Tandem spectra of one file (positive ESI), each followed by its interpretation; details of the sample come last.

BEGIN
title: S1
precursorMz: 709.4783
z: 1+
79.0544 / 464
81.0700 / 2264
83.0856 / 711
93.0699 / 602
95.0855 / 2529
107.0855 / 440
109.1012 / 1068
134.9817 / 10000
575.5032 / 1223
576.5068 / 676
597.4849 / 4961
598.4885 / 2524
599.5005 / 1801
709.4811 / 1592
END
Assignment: Likely formula C38H71O8P ([M+Na]+, ion C38H71NaO8P+). Class: Glycerophospholipids. Eluted at 339 s.
Peak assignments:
- 79.0544 C6H7+
- 81.0700 C6H9+
- 83.0856 C6H11+
- 93.0699 C7H9+
- 95.0855 C7H11+
- 107.0855 C8H11+
- 109.1012 C8H13+
- 134.9817 CH5NaO4P+
- 599.5005 C37H68NaO4+
- 709.4811 C38H71NaO8P+ (precursor)
Chance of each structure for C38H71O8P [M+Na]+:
- CCCCCC=CCC=CCCCCCCCC(=O)OC(COC(=O)CCCCCCCCCCCCCCC)COP(=O)(O)OC 0.30
- CCCCCC=CCC=CCCCCCCCC(=O)OCC(COP(=O)(O)OC)OC(=O)CCCCCCCCCCCCCCC (in silico) 0.05
- CCCCCCC=CCC=CCCCCCCCC(=O)OC(COC(=O)CCCCCCCCCCCCCC)COP(=O)(O)OC 0.04
- CCCCCC=CCC=CCCCCCCCCCC(=O)OC(COC(=O)CCCCCCCCCCCCC)COP(=O)(O)OC 0.03
- something else 0.58

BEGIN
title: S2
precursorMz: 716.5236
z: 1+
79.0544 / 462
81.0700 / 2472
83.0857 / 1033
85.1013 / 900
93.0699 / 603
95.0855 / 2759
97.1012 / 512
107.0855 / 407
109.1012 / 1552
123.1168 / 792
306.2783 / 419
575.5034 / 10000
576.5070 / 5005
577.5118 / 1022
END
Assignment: Level 3: PE 34:2 | C39H74NO8P | [M+H]+. Eluted at 334 s.
Peak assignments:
- 79.0544 C6H7+
- 81.0700 C6H9+
- 83.0857 C6H11+
- 85.1013 C6H13+
- 93.0699 C7H9+
- 95.0855 C7H11+
- 97.1012 C7H13+
- 107.0855 C8H11+
- 109.1012 C8H13+
- 123.1168 C9H15+
- 306.2783 C20H36NO+
- 575.5034 C37H67O4+

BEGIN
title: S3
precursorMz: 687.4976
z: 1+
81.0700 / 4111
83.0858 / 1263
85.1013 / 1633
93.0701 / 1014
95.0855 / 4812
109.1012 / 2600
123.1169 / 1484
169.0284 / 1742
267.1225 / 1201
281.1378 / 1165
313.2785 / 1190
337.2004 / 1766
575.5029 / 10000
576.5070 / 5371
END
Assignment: Likely formula C38H71O8P ([M+H]+, ion C38H72O8P+). Eluted at 344 s.
Peak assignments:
- 81.0700 C6H9+
- 83.0858 C6H11+
- 85.1013 C6H13+
- 93.0701 C7H9+
- 95.0855 C7H11+
- 109.1012 C8H13+
- 123.1169 C9H15+
- 267.1225 C14H19O5+
- 281.1378 C15H21O5+
- 337.2004 C19H29O5+
- 575.5029 C37H67O4+
Chance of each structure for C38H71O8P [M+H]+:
- CCCCCC=CCC=CCCCCCCCC(=O)OC(COC(=O)CCCCCCCCCCCCCCC)COP(=O)(O)OC 0.30
- CCCCCC=CCC=CCCCCCCCC(=O)OCC(COP(=O)(O)OC)OC(=O)CCCCCCCCCCCCCCC (in silico) 0.05
- something else 0.65

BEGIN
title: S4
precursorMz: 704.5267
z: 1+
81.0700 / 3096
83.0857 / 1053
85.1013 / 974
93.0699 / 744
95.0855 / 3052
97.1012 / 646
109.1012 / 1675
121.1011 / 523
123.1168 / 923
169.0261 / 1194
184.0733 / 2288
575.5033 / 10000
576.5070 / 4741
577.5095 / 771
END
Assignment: Ion formula C38H75NO8P+; adduct and structure open. Eluted at 330 s.
Peak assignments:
- 81.0700 C6H9+
- 83.0857 C6H11+
- 85.1013 C6H13+
- 93.0699 C7H9+
- 95.0855 C7H11+
- 97.1012 C7H13+
- 109.1012 C8H13+
- 121.1011 C9H13+
- 123.1168 C9H15+
- 169.0261 C4H10O5P+
- 184.0733 C5H15NO4P+
- 575.5033 C37H67O4+

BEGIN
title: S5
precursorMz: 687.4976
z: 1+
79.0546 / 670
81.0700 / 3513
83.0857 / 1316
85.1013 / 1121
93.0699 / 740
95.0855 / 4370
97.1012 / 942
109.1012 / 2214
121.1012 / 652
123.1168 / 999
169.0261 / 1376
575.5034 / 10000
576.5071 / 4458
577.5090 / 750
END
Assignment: Likely formula C38H71O8P ([M+H]+, ion C38H72O8P+). Eluted at 338 s.
Peak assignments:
- 79.0546 C6H7+
- 81.0700 C6H9+
- 83.0857 C6H11+
- 85.1013 C6H13+
- 93.0699 C7H9+
- 95.0855 C7H11+
- 97.1012 C7H13+
- 109.1012 C8H13+
- 121.1012 C9H13+
- 123.1168 C9H15+
- 169.0261 C4H10O5P+
- 575.5034 C37H67O4+
Chance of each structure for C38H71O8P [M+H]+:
- CCCCCC=CCC=CCCCCCCCC(=O)OC(COC(=O)CCCCCCCCCCCCCCC)COP(=O)(O)OC 0.30
- CCCCCC=CCC=CCCCCCCCC(=O)OCC(COP(=O)(O)OC)OC(=O)CCCCCCCCCCCCCCC (in silico) 0.05
- something else 0.65

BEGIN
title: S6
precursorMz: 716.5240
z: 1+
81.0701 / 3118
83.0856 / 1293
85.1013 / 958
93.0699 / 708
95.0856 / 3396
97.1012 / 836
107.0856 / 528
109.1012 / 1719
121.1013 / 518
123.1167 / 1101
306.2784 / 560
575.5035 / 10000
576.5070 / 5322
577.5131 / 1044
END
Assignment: Level 3: PE 34:2 | C39H74NO8P | [M+H]+. Eluted at 340 s.
Peak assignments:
- 81.0701 C6H9+
- 83.0856 C6H11+
- 85.1013 C6H13+
- 93.0699 C7H9+
- 95.0856 C7H11+
- 97.1012 C7H13+
- 107.0856 C8H11+
- 109.1012 C8H13+
- 121.1013 C9H13+
- 123.1167 C9H15+
- 306.2784 C20H36NO+
- 575.5035 C37H67O4+

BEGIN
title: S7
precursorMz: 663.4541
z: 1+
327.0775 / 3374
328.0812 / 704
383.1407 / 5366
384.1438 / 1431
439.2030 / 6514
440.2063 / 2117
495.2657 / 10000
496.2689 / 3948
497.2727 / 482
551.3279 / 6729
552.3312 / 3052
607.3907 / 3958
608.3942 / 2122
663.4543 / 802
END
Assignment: [M+H]+ of Tris(2,4-di-tert-butylphenyl)phosphate (C42H63O4P); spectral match. CC(C)(C)c1ccc(OP(=O)(Oc2ccc(C(C)(C)C)cc2C(C)(C)C)Oc2ccc(C(C)(C)C)cc2C(C)(C)C)c(C(C)(C)C)c1. Eluted at 348 s.
Peak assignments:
- 327.0775 C18H16O4P+
- 383.1407 C22H24O4P+
- 439.2030 C26H32O4P+
- 495.2657 C30H40O4P+
- 551.3279 C34H48O4P+
- 607.3907 C38H56O4P+ (loss of C4H8)
- 663.4543 C42H64O4P+ (precursor)

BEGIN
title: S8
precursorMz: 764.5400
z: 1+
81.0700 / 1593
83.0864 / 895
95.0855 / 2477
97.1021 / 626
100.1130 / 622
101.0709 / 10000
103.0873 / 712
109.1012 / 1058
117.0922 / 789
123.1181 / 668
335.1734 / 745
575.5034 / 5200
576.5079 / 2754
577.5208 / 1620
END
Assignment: The ion is best explained as C40H79NO10P+. Eluted at 349 s.
Peak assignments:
- 81.0700 C6H9+
- 83.0864 C6H11+
- 95.0855 C7H11+
- 97.1021 C7H13+
- 100.1130 C6H14N+
- 109.1012 C8H13+
- 575.5034 C37H67O4+
- 576.5079 C33H71NO4P+
- 577.5208 C37H69O4+

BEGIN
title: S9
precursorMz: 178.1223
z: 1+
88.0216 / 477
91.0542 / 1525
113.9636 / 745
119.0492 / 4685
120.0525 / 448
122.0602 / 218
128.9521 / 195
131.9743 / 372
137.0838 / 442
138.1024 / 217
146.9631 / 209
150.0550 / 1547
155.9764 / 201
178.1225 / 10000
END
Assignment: Ion formula C11H16NO+; adduct and structure open. Eluted at 338 s.
Peak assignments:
- 91.0542 C7H7+ (loss of C4H9NO)
- 119.0492 C8H7O+ (loss of C3H9N)
- 122.0602 C7H8NO+ (loss of C4H8)
- 178.1225 C11H16NO+ (precursor)

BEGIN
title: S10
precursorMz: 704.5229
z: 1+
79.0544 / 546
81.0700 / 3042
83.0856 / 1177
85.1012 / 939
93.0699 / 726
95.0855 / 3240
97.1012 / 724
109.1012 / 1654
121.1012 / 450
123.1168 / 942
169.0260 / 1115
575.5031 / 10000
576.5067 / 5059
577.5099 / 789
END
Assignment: Ion formula C38H75NO8P+; adduct and structure open. Class: Glycerophospholipids. Eluted at 336 s.
Peak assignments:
- 79.0544 C6H7+
- 81.0700 C6H9+
- 83.0856 C6H11+
- 85.1012 C6H13+
- 93.0699 C7H9+
- 95.0855 C7H11+
- 97.1012 C7H13+
- 109.1012 C8H13+
- 121.1012 C9H13+
- 123.1168 C9H15+
- 169.0260 C4H10O5P+
- 575.5031 C37H67O4+

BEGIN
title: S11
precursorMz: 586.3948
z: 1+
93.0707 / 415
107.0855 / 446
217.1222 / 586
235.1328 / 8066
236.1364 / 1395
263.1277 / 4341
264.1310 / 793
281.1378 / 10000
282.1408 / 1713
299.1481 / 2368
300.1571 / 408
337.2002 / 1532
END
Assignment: Unknown. Eluted at 344 s.

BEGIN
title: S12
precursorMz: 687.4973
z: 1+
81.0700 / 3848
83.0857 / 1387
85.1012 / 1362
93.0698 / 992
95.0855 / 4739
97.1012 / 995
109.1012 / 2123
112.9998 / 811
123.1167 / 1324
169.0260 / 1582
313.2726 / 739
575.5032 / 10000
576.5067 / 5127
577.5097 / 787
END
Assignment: Likely formula C38H71O8P ([M+H]+, ion C38H72O8P+). Eluted at 332 s.
Peak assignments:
- 81.0700 C6H9+
- 83.0857 C6H11+
- 85.1012 C6H13+
- 93.0698 C7H9+
- 95.0855 C7H11+
- 97.1012 C7H13+
- 109.1012 C8H13+
- 112.9998 CH6O4P+
- 123.1167 C9H15+
- 169.0260 C4H10O5P+
- 313.2726 C19H37O3+
- 575.5032 C37H67O4+
Chance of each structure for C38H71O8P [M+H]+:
- CCCCCC=CCC=CCCCCCCCC(=O)OC(COC(=O)CCCCCCCCCCCCCCC)COP(=O)(O)OC 0.30
- CCCCCC=CCC=CCCCCCCCC(=O)OCC(COP(=O)(O)OC)OC(=O)CCCCCCCCCCCCCCC (in silico) 0.05
- something else 0.65

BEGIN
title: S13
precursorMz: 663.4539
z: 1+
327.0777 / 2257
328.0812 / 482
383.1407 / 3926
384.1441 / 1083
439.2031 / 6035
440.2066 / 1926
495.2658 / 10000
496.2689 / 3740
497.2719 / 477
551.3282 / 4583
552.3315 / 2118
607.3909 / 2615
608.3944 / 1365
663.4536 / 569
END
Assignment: [M+H]+, C42H63O4P, CC(C)(C)c1ccc(OP(=O)(Oc2ccc(C(C)(C)C)cc2C(C)(C)C)Oc2ccc(C(C)(C)C)cc2C(C)(C)C)c(C(C)(C)C)c1, Tris(2,4-di-tert-butylphenyl)phosphate [level 2]. Eluted at 354 s.
Peak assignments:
- 327.0777 C18H16O4P+
- 383.1407 C22H24O4P+
- 439.2031 C26H32O4P+
- 495.2658 C30H40O4P+
- 551.3282 C34H48O4P+
- 607.3909 C38H56O4P+ (loss of C4H8)
- 663.4536 C42H64O4P+ (precursor)

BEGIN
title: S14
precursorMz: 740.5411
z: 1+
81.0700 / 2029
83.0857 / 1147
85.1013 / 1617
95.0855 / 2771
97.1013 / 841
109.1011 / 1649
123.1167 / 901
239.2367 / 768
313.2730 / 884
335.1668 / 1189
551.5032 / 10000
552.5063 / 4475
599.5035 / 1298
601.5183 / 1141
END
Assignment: PG 32:0, C38H75O10P, [M+NH4]+; phosphatidylglycerol (or its isomer BMP) by its class-specific fragments. Eluted at 337 s.
Peak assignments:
- 81.0700 C6H9+
- 83.0857 C6H11+
- 85.1013 C6H13+
- 95.0855 C7H11+
- 97.1013 C7H13+
- 109.1011 C8H13+
- 123.1167 C9H15+
- 239.2367 C16H31O+
- 313.2730 C19H37O3+
- 551.5032 C35H67O4+

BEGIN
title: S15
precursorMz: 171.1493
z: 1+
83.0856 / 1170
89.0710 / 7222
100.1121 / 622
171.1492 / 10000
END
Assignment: Likely formula C9H18N2O ([M+H]+, ion C9H19N2O+). Eluted at 348 s.
Peak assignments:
- 83.0856 C6H11+ (loss of C3H8N2O)
- 89.0710 C3H9N2O+ (loss of C6H10)
- 100.1121 C6H14N+ (loss of C3H5NO)
- 171.1492 C9H19N2O+ (precursor)
Chance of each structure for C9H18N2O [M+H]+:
- 2-amino-N-cyclohexylpropanamide, CC(N)C(=O)NC1CCCCC1 0.08
- 2-(methylamino)-N-(1-methylcyclopentyl)acetamide, CNCC(=O)NC1(C)CCCC1 0.04
- 1-Cyclohexyl-3-ethylurea, CCNC(=O)NC1CCCCC1 0.04
- something else 0.84

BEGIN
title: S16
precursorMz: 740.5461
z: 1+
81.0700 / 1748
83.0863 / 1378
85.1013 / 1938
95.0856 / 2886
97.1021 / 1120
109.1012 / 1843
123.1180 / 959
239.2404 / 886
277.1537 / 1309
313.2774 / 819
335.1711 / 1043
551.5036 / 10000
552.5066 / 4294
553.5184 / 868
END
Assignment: phosphatidylglycerol (or its isomer BMP); PG 32:0; C38H75O10P; [M+NH4]+. Eluted at 352 s.
Peak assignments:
- 81.0700 C6H9+
- 83.0863 C6H11+
- 85.1013 C6H13+
- 95.0856 C7H11+
- 97.1021 C7H13+
- 109.1012 C8H13+
- 551.5036 C35H67O4+
- 553.5184 C35H69O4+

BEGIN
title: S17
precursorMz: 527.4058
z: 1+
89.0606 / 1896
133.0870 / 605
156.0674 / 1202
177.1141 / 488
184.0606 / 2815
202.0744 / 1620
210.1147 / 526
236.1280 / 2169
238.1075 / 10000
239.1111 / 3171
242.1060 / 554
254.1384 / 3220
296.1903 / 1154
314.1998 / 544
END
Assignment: Not annotated. Eluted at 341 s.

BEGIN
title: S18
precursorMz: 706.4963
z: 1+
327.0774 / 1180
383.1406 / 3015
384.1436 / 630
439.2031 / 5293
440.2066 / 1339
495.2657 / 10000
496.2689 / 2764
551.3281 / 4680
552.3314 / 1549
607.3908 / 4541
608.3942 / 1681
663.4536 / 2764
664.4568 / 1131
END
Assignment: Not annotated. Eluted at 354 s.

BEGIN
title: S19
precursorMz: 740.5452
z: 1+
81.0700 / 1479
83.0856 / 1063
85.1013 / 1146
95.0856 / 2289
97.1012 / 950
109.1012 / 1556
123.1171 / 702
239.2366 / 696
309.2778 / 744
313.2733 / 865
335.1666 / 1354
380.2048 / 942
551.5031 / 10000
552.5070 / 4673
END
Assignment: Lipid: PG 32:0 (C38H75O10P, [M+NH4]+). Eluted at 346 s.
Peak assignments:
- 81.0700 C6H9+
- 83.0856 C6H11+
- 85.1013 C6H13+
- 95.0856 C7H11+
- 97.1012 C7H13+
- 109.1012 C8H13+
- 123.1171 C9H15+
- 239.2366 C16H31O+
- 309.2778 C20H37O2+
- 313.2733 C19H37O3+
- 551.5031 C35H67O4+

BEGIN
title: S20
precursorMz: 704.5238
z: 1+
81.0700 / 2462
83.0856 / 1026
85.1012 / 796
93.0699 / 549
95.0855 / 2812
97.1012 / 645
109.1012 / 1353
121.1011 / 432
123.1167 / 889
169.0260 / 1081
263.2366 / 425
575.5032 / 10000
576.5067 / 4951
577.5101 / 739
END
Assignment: Ion formula C38H75NO8P+; adduct and structure open. Class: Glycerophospholipids. Eluted at 342 s.
Peak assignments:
- 81.0700 C6H9+
- 83.0856 C6H11+
- 85.1012 C6H13+
- 93.0699 C7H9+
- 95.0855 C7H11+
- 97.1012 C7H13+
- 109.1012 C8H13+
- 121.1011 C9H13+
- 123.1167 C9H15+
- 169.0260 C4H10O5P+
- 263.2366 C18H31O+
- 575.5032 C37H67O4+

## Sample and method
Organism: Zea mays with Bacillus subtilis
Acquired on: Q-Exactive
Preparation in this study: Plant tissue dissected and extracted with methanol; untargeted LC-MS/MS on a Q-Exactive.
Material: corn plant tissue
Extract: methanol
Treatment: Bacillus subtilis inoculation
Project: Corn-Bacillus Interaction V
